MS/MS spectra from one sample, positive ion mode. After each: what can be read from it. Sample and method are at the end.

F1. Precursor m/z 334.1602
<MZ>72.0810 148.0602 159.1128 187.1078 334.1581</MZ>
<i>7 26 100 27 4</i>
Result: Likely formula C13H23N3O7 ([M+H]+, ion C13H24N3O7+). Likely class: Polypeptides. Confidence 0.97. tR 5.5 min.
Annotated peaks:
  m/z 72.0810 C4H10N+
  m/z 148.0602 C5H10NO4+
  m/z 159.1128 C7H15N2O2+
  m/z 187.1078 C8H15N2O3+
  m/z 334.1581 C13H24N3O7+ precursor
Possible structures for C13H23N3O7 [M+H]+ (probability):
  54% Ser-Val-Glu, CC(C)C(NC(=O)C(N)CO)C(=O)NC(CCC(=O)O)C(=O)O
  3% Val-Ser-Glu, CC(C)C(N)C(=O)NC(CO)C(=O)NC(CCC(=O)O)C(=O)O
  43% not listed

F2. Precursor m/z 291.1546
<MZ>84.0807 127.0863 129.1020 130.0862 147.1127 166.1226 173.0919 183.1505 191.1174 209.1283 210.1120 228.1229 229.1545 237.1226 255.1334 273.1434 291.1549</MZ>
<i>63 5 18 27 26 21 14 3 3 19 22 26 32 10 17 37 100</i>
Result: Likely formula C12H22N2O6 ([M+H]+, ion C12H23N2O6+). Likely class: Carboxylic acids and derivatives. Confidence 1.00. tR 5.6 min.
Annotated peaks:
  m/z 84.0807 C5H10N+
  m/z 127.0863 C6H11N2O+
  m/z 129.1020 C6H13N2O+
  m/z 130.0862 C6H12NO2+
  m/z 147.1127 C6H15N2O2+
  m/z 166.1226 C10H16NO+
  m/z 173.0919 C7H13N2O3+
  m/z 191.1174 C11H15N2O+
  m/z 209.1283 C11H17N2O2+ (loss of CH6O4)
  m/z 210.1120 C11H16NO3+ (loss of CH7NO3)
  m/z 228.1229 C11H18NO4+ (loss of CH5NO2)
  m/z 229.1545 C11H21N2O3+ (loss of CH2O3)
  m/z 237.1226 C12H17N2O3+ (loss of 3 H2O)
  m/z 255.1334 C12H19N2O4+ (loss of 2 H2O)
  m/z 273.1434 C12H21N2O5+ (loss of H2O)
  m/z 291.1549 C12H23N2O6+ precursor
Possible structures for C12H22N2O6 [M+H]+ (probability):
  16% CC(O)(CC(=O)O)CC(=O)NCCCCC(N)C(=O)O (in silico)
  10% CC(O)(CC(=O)O)CC(=O)NC(CCCCN)C(=O)O
  74% not listed

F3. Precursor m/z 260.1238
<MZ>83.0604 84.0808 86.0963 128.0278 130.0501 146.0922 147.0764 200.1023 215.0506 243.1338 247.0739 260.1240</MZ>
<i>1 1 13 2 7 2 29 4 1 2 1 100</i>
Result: Likely formula C10H17N3O5 ([M+H]+, ion C10H18N3O5+). Likely class: Carboxylic acids and derivatives. Confidence 0.81. tR 5.6 min.
Annotated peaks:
  m/z 83.0604 C4H7N2+
  m/z 84.0808 C5H10N+
  m/z 86.0963 C5H12N+
  m/z 130.0501 C5H8NO3+
  m/z 146.0922 C5H12N3O2+
  m/z 147.0764 C5H11N2O3+
  m/z 200.1023 C8H14N3O3+ (loss of C2H4O2)
  m/z 260.1240 C10H18N3O5+ precursor
Possible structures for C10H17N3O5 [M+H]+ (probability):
  13% CC(=O)NC(C)C(=O)NC(CCC(N)=O)C(=O)O
  10% Hydroxyprolyl-Glutamine, NC(=O)CCC(NC(=O)C1CC(O)CN1)C(=O)O
  77% not listed

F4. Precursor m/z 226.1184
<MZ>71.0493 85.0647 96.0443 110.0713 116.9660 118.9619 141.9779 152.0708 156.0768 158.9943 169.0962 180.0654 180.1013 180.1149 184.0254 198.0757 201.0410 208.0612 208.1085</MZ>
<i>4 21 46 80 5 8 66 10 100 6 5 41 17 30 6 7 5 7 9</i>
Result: Likely formula C10H15N3O3 ([M+H]+, ion C10H16N3O3+). Likely class: Carboxylic acids and derivatives. Confidence 0.99. tR 5.7 min.
Annotated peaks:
  m/z 71.0493 C4H7O+
  m/z 85.0647 C5H9O+
  m/z 96.0443 C5H6NO+
  m/z 110.0713 C5H8N3+
  m/z 152.0708 C8H10NO2+ (loss of C2H6N2O)
  m/z 156.0768 C6H10N3O2+ (loss of C4H6O)
  m/z 169.0962 C8H13N2O2+ (loss of C2H3NO)
  m/z 180.0654 C9H10NO3+ (loss of CH6N2)
  m/z 208.1085 C10H14N3O2+ (loss of H2O)

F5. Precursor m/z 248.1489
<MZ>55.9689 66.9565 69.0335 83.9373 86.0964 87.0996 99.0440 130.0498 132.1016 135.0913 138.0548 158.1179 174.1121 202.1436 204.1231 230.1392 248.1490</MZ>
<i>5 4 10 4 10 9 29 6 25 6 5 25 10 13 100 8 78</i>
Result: Likely formula C11H21NO5 ([M+H]+, ion C11H22NO5+). Likely class: Carboxylic acids and derivatives. Confidence 0.95. tR 5.7 min.
Annotated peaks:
  m/z 69.0335 C4H5O+
  m/z 86.0964 C5H12N+
  m/z 99.0440 C5H7O2+
  m/z 130.0498 C5H8NO3+
  m/z 132.1016 C6H14NO2+
  m/z 158.1179 C8H16NO2+ (loss of C3H6O3)
  m/z 174.1121 C8H16NO3+ (loss of C3H6O2)
  m/z 202.1436 C10H20NO3+ (loss of CH2O2)
  m/z 204.1231 C9H18NO4+ (loss of C2H4O)
  m/z 230.1392 C11H20NO4+ (loss of H2O)
  m/z 248.1490 C11H22NO5+ precursor

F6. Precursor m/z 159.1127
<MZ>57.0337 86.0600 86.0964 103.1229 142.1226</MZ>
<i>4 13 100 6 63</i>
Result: Likely formula C7H14N2O2 ([M+H]+, ion C7H15N2O2+). Confidence 0.91. tR 5.7 min.
Annotated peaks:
  m/z 57.0337 C3H5O+
  m/z 86.0600 C4H8NO+ (loss of C3H7NO)
  m/z 86.0964 C5H12N+ (loss of C2H3NO2)
  m/z 103.1229 C5H15N2+ (loss of C2O2)

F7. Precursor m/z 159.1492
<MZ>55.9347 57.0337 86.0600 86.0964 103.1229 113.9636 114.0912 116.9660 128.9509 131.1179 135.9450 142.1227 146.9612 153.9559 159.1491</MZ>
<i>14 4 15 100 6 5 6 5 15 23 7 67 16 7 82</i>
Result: [M+H]+ of C8H18N2O. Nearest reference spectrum C3:0 Cadaverine, CCC(=O)NCCCCCN; the fit is partial, so an isomer is as likely. tR 5.8 min.
Annotated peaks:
  m/z 57.0337 C3H5O+
  m/z 86.0600 C4H8NO+ (loss of C4H11N)
  m/z 86.0964 C5H12N+ (loss of C3H7NO)
  m/z 103.1229 C5H15N2+ (loss of C3H4O)
  m/z 114.0912 C6H12NO+ (loss of C2H7N)
  m/z 142.1227 C8H16NO+ (loss of NH3)
  m/z 159.1491 C8H19N2O+ precursor

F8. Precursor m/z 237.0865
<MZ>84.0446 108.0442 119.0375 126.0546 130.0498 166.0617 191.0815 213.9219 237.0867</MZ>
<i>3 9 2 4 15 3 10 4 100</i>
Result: Likely formula C11H12N2O4 ([M+H]+, ion C11H13N2O4+). Likely class: Carboxylic acids and derivatives. Confidence 0.76. tR 5.8 min.
Annotated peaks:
  m/z 84.0446 C4H6NO+
  m/z 108.0442 C6H6NO+
  m/z 119.0375 C7H5NO+•
  m/z 126.0546 C6H8NO2+
  m/z 130.0498 C5H8NO3+
  m/z 166.0617 C9H10O3+•
  m/z 191.0815 C10H11N2O2+ (loss of CH2O2)
  m/z 237.0867 C11H13N2O4+ precursor

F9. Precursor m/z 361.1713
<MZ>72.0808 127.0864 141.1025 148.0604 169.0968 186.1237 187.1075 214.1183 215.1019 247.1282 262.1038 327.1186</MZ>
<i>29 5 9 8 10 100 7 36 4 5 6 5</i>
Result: Likely formula C14H24N4O7 ([M+H]+, ion C14H25N4O7+). Confidence 1.00. tR 5.8 min.
Annotated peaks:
  m/z 72.0808 C4H10N+
  m/z 127.0864 C6H11N2O+
  m/z 141.1025 C7H13N2O+
  m/z 148.0604 C5H10NO4+
  m/z 169.0968 C8H13N2O2+
  m/z 186.1237 C8H16N3O2+
  m/z 187.1075 C8H15N2O3+
  m/z 214.1183 C9H16N3O3+
  m/z 215.1019 C9H15N2O4+
  m/z 247.1282 C10H19N2O5+
  m/z 262.1038 C9H16N3O6+ (loss of C5H9NO)

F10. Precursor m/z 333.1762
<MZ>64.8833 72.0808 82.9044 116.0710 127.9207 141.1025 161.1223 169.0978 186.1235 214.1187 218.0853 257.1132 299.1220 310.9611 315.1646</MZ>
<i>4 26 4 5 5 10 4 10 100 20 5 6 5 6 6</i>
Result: Likely formula C13H24N4O6 ([M+H]+, ion C13H25N4O6+). Likely class: Polypeptides. Confidence 0.98. tR 5.9 min.
Annotated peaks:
  m/z 72.0808 C4H10N+
  m/z 116.0710 C5H10NO2+
  m/z 141.1025 C7H13N2O+
  m/z 169.0978 C8H13N2O2+
  m/z 186.1235 C8H16N3O2+
  m/z 214.1187 C9H16N3O3+
  m/z 257.1132 C11H17N2O5+ (loss of C2H8N2O)
Possible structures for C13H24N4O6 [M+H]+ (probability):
  44% Asn-Val-Thr, CC(C)C(NC(=O)C(N)CC(N)=O)C(=O)NC(C(=O)O)C(C)O
  56% not listed

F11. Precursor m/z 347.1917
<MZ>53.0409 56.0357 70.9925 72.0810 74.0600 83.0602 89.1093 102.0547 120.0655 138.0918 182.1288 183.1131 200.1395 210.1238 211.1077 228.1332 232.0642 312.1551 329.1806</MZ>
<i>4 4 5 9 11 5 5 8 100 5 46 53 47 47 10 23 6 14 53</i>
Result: Likely formula C14H26N4O6 ([M+H]+, ion C14H27N4O6+). Likely class: Carboxylic acids and derivatives. Confidence 1.00. tR 6.0 min.
Annotated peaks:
  m/z 72.0810 C4H10N+
  m/z 74.0600 C3H8NO+
  m/z 83.0602 C4H7N2+
  m/z 102.0547 C4H8NO2+
  m/z 120.0655 C4H10NO3+
  m/z 138.0918 C8H12NO+
  m/z 182.1288 C9H16N3O+
  m/z 183.1131 C9H15N2O2+
  m/z 200.1395 C9H18N3O2+
  m/z 210.1238 C10H16N3O2+
  m/z 211.1077 C10H15N2O3+
  m/z 228.1332 C10H18N3O3+
  m/z 312.1551 C14H22N3O5+ (loss of H2O + NH3)
Possible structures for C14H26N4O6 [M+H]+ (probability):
  44% Gln-Val-Thr, CC(C)C(NC(=O)C(N)CCC(N)=O)C(=O)NC(C(=O)O)C(C)O
  56% not listed

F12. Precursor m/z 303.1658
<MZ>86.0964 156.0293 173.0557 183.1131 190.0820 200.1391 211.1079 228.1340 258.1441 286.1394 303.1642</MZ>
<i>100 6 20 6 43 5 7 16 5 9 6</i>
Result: Likely formula C12H22N4O5 ([M+H]+, ion C12H23N4O5+). Likely class: Polypeptides. Confidence 1.00. tR 6.0 min.
Annotated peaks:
  m/z 86.0964 C5H12N+
  m/z 156.0293 C6H6NO4+
  m/z 173.0557 C6H9N2O4+
  m/z 183.1131 C9H15N2O2+
  m/z 190.0820 C6H12N3O4+
  m/z 200.1391 C9H18N3O2+
  m/z 211.1079 C10H15N2O3+ (loss of C2H8N2O2)
  m/z 228.1340 C10H18N3O3+ (loss of C2H5NO2)
  m/z 258.1441 C11H20N3O4+ (loss of CH3NO)
  m/z 286.1394 C12H20N3O5+ (loss of NH3)
  m/z 303.1642 C12H23N4O5+ precursor

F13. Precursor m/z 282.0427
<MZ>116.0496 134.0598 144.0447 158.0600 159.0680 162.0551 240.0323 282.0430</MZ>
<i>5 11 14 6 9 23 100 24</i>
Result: Likely formula C12H11NO5S ([M+H]+, ion C12H12NO5S+). Likely class: Naphthalenes. Confidence 0.84. tR 6.1 min.
Annotated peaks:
  m/z 116.0496 C8H6N+
  m/z 134.0598 C8H8NO+
  m/z 144.0447 C9H6NO+
  m/z 158.0600 C10H8NO+
  m/z 162.0551 C9H8NO2+
  m/z 240.0323 C10H10NO4S+ (loss of C2H2O)
  m/z 282.0430 C12H12NO5S+ precursor

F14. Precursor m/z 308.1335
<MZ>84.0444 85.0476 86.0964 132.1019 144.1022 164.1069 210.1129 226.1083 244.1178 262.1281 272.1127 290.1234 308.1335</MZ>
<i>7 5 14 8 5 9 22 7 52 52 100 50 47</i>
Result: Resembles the [M+H]+ spectrum of a known compound (CC(C)CC(NC(C=O)C(O)C(O)C(O)CO)C(=O)O, m/z 294.1547); the precursor differs by +O -H2. Ion C12H22NO8+, neutral C12H21NO8. The scaffold is a hypothesis. tR 6.1 min.
Annotated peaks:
  m/z 84.0444 C4H6NO+
  m/z 86.0964 C5H12N+
  m/z 132.1019 C6H14NO2+
  m/z 164.1069 C10H14NO+
  m/z 210.1129 C11H16NO3+ (loss of CH6O5)
  m/z 226.1083 C11H16NO4+ (loss of CH6O4)
  m/z 244.1178 C11H18NO5+ (loss of CH2O2 + H2O)
  m/z 262.1281 C11H20NO6+ (loss of CH2O2)
  m/z 272.1127 C12H18NO6+ (loss of 2 H2O)
  m/z 290.1234 C12H20NO7+ (loss of H2O)
  m/z 308.1335 C12H22NO8+ precursor

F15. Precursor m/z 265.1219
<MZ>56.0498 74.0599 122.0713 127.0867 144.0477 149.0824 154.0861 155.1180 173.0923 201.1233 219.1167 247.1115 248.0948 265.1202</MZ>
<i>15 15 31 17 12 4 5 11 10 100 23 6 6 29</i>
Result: Likely formula C10H20N2O4S ([M+H]+, ion C10H21N2O4S+). Likely class: Carboxylic acids and derivatives. Confidence 0.98. tR 6.2 min.
Annotated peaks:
  m/z 56.0498 C3H6N+
  m/z 74.0599 C3H8NO+
  m/z 127.0867 C6H11N2O+
  m/z 144.0477 C6H10NOS+
  m/z 154.0861 C8H12NO2+
  m/z 155.1180 C8H15N2O+
  m/z 173.0923 C7H13N2O3+ (loss of C3H8OS)
  m/z 201.1233 C9H17N2O3+ (loss of CH4OS)
  m/z 219.1167 C9H19N2O2S+ (loss of CH2O2)
  m/z 247.1115 C10H19N2O3S+ (loss of H2O)
  m/z 248.0948 C10H18NO4S+ (loss of NH3)
  m/z 265.1202 C10H21N2O4S+ precursor
Possible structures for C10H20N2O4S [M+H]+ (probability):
  19% CC(C)C(NC(=O)C(N)CCS(C)=O)C(=O)O (in silico)
  81% not listed

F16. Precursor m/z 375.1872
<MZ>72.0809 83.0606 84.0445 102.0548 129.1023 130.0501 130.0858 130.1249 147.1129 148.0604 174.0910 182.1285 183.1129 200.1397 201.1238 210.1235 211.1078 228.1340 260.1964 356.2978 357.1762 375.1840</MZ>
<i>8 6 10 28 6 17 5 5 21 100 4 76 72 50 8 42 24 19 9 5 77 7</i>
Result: Likely formula C15H26N4O7 ([M+H]+, ion C15H27N4O7+). Confidence 1.00. tR 6.2 min.
Annotated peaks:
  m/z 72.0809 C4H10N+
  m/z 83.0606 C4H7N2+
  m/z 84.0445 C4H6NO+
  m/z 102.0548 C4H8NO2+
  m/z 129.1023 C6H13N2O+
  m/z 130.0501 C5H8NO3+
  m/z 130.0858 C6H12NO2+
  m/z 147.1129 C6H15N2O2+
  m/z 148.0604 C5H10NO4+
  m/z 174.0910 C11H12NO+
  m/z 182.1285 C9H16N3O+
  m/z 183.1129 C9H15N2O2+
  m/z 200.1397 C9H18N3O2+
  m/z 201.1238 C9H17N2O3+
  m/z 210.1235 C10H16N3O2+
  m/z 211.1078 C10H15N2O3+
  m/z 228.1340 C10H18N3O3+
  m/z 260.1964 C12H26N3O3+
  m/z 357.1762 C15H25N4O6+ (loss of H2O)
  m/z 375.1840 C15H27N4O7+ precursor
Possible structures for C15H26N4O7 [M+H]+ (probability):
  44% Gln-Val-Glu, CC(C)C(NC(=O)C(N)CCC(N)=O)C(=O)NC(CCC(=O)O)C(=O)O
  56% not listed

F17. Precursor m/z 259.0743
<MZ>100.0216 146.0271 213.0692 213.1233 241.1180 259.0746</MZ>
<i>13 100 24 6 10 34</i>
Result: Best ion formula, uncertain: C10H15N2O4S+. Confidence 0.78. tR 6.4 min.
Annotated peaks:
  m/z 100.0216 C4H6NS+
  m/z 146.0271 C5H8NO2S+
  m/z 213.0692 C9H13N2O2S+ (loss of CH2O2)
  m/z 259.0746 C10H15N2O4S+ precursor

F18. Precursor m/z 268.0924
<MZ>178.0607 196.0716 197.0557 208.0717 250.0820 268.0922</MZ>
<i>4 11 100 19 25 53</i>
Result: Best ion formula, uncertain: C11H14N3O5+. Confidence 0.72. tR 6.5 min.
Annotated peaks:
  m/z 178.0607 C8H8N3O2+ (loss of C3H6O3)
  m/z 196.0716 C8H10N3O3+ (loss of C3H4O2)
  m/z 197.0557 C8H9N2O4+ (loss of C3H5NO)
  m/z 208.0717 C9H10N3O3+ (loss of C2H4O2)
  m/z 250.0820 C11H12N3O4+ (loss of H2O)
  m/z 268.0922 C11H14N3O5+ precursor

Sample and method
Source: Homo sapiens
Run details: material: stool; extract: wet; treatment: omnivore diet; method: LC-MS/MS positive, data-dependent MS2 setting IE1
Data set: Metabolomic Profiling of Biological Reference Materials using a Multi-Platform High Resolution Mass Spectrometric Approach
